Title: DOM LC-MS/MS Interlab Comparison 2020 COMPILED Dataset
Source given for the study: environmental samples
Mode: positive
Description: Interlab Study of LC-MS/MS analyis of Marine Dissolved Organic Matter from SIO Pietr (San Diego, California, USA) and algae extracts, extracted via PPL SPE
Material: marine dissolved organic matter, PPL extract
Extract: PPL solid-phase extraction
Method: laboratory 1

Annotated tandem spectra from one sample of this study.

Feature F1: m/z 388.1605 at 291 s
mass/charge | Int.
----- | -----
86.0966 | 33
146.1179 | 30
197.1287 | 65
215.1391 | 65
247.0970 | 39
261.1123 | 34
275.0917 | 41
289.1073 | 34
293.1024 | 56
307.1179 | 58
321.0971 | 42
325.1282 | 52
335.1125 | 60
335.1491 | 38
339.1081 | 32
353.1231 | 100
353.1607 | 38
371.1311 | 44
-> The ion is C17H26NO9+. Confidence 0.99.
Fragment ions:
353.1231 C17H21O8+ loss of H2O + NH3
339.1081 C16H19O8+ loss of CH7NO
335.1125 C17H19O7+ loss of 2 H2O + NH3
325.1282 C16H21O7+ loss of CH5NO2
321.0971 C16H17O7+ loss of CH9NO2
307.1179 C16H19O6+ loss of CH7NO3
293.1024 C15H17O6+ loss of C2H9NO3
289.1073 C16H17O5+ loss of CH9NO4
275.0917 C15H15O5+
261.1123 C15H17O4+
247.0970 C14H15O4+

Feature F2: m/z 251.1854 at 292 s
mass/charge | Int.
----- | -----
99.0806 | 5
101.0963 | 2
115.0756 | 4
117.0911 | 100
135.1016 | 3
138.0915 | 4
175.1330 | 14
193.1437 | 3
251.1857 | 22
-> The ion is C12H27O5+. Class: Organooxygen compounds. Confidence 1.00.
Fragment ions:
251.1857 C12H27O5+ (precursor)
175.1330 C9H19O3+ loss of C3H8O2
117.0911 C6H13O2+
99.0806 C6H11O+

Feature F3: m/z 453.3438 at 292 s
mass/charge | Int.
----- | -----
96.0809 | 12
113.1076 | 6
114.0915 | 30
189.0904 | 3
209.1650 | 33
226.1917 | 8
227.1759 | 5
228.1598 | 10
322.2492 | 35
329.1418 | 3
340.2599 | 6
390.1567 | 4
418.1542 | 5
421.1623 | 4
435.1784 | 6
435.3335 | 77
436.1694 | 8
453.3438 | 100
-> The ion is C24H45N4O4+. Class: Lactams. Confidence 0.99.
Fragment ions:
453.3438 C24H45N4O4+ (precursor)
435.3335 C24H43N4O3+ loss of H2O
340.2599 C18H34N3O3+
322.2492 C18H32N3O2+
228.1598 C12H22NO3+
227.1759 C12H23N2O2+
226.1917 C12H24N3O+
209.1650 C12H21N2O+
114.0915 C6H12NO+
113.1076 C6H13N2+
96.0809 C6H10N+
